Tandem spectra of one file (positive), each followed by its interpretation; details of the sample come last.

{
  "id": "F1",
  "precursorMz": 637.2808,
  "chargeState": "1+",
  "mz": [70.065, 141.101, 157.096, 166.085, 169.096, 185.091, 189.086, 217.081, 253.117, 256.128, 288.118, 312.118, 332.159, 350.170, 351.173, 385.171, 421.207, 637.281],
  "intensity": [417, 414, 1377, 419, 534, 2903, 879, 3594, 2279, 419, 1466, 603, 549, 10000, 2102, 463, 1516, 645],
  "ann": ["C4H8N+", "C7H13N2O+", "C7H13N2O2+", "C9H12NO2+", "C8H13N2O2+", "C8H13N2O3+", "", "", "", "C11H18N3O4+", "C11H18N3O6+", "C13H18N3O6+", "C17H22N3O4+", "C17H24N3O5+", "", "", "", "C28H41N6O11+ precursor"]
}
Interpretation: Likely formula C28H40N6O11 ([M+H]+, ion C28H41N6O11+). RT 176 s.
Candidates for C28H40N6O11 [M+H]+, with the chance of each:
  CC(NC(=O)C(CC(=O)O)NC(=O)C(N)C(C)O)C(=O)N1CCCC1C(=O)NC(CO)C(=O)NC(Cc1ccccc1)C(=O)O (in silico) 0.10
  something else 0.90

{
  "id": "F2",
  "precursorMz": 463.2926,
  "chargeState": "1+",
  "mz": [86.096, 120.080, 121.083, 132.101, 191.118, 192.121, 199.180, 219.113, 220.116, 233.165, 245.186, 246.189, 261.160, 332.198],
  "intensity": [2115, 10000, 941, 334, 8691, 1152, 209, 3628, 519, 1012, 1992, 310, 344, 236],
  "ann": ["C5H12N+", "", "", "", "C11H15N2O+", "", "", "C12H15N2O2+", "", "C14H21N2O+", "C12H25N2O3+", "", "", ""]
}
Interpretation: Likely formula C24H38N4O5 ([M+H]+, ion C24H39N4O5+). RT 235 s.
Candidates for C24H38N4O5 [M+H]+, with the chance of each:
  CC(C)CC(NC(=O)C(CC(C)C)NC(=O)C(Cc1ccccc1)NC(=O)C(C)N)C(=O)O (in silico) 0.14
  CCC(C)C(NC(=O)C(CC(C)C)NC(=O)C(Cc1ccccc1)NC(=O)C(C)N)C(=O)O (in silico) 0.04
  something else 0.82

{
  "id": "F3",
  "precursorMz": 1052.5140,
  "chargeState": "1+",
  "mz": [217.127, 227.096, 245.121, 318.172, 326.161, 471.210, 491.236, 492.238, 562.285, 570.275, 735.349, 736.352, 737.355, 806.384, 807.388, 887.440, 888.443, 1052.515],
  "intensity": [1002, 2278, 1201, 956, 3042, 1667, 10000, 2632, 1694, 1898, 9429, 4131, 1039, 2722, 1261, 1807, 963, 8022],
  "ann": ["", "C11H17NO2S+•", "C12H21O3S+", "C15H28NO4S+", "C13H28NO6S+", "", "", "", "", "", "", "", "", "", "", "C43H76KO12S2+", "", "C52H87KNO14S2+ precursor"]
}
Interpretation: The ion is C52H87KNO14S2+. This ion alone may not settle the call. RT 266 s.

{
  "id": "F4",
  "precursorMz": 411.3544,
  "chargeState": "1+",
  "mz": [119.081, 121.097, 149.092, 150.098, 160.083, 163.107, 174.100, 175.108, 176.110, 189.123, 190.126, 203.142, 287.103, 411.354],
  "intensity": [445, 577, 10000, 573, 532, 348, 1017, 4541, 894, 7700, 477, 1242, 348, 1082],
  "ann": ["C4H11N2O2+", "C4H13N2O2+", "C5H13N2O3+", "", "", "C6H15N2O3+", "", "C7H15N2O3+", "", "C8H17N2O3+", "", "C14H19O+", "", "C24H47N2O3+ precursor"]
}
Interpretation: Tentative: FA 18:1 amide of lysine (C24H46N2O3, [M+H]+). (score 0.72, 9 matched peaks). RT 391 s.

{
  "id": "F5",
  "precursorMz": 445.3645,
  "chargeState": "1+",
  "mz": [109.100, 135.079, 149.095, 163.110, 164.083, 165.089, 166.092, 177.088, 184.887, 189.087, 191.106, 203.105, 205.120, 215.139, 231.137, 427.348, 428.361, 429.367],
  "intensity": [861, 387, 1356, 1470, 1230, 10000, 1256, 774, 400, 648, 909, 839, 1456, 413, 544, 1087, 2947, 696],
  "ann": ["C8H13+", "", "C10H13O+", "C11H15O+", "C10H12O2+•", "C10H13O2+", "", "", "", "", "C12H15O2+", "C13H15O2+", "C13H17O2+", "", "C15H19O2+", "", "C29H48O2+•", ""]
}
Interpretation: The ion is C29H49O3+. RT 536 s.
Candidates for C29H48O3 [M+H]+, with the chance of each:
  Cc1c(C)c2c(c(C)c1O)CC(=O)C(C)(CCCC(C)CCCC(C)CCCC(C)C)O2 0.07
  Cc1c(C)c2c(c(C)c1O)CCC(C)(CCCC(C)CCCC(C)CCCC(C)C=O)O2 (in silico) 0.05
  something else 0.88

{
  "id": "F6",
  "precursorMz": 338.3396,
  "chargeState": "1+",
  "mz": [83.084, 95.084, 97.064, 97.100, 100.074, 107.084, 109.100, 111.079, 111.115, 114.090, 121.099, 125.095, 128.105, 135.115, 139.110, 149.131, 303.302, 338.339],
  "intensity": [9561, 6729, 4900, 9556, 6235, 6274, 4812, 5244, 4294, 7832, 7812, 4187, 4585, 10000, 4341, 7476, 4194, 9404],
  "ann": ["C6H11+", "C7H11+", "C6H9O+", "C7H13+", "C5H10NO+", "C8H11+", "C8H13+", "C7H11O+", "C8H15+", "C6H12NO+", "C9H13+", "C8H13O+", "C7H14NO+", "C10H15+", "C9H15O+", "C11H17+", "C22H39+", "C22H44NO+ precursor"]
}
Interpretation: The ion is C22H44NO+. Class: Fatty Acyls. RT 554 s.

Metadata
Species: Mus musculus
MS platform: impact
Sample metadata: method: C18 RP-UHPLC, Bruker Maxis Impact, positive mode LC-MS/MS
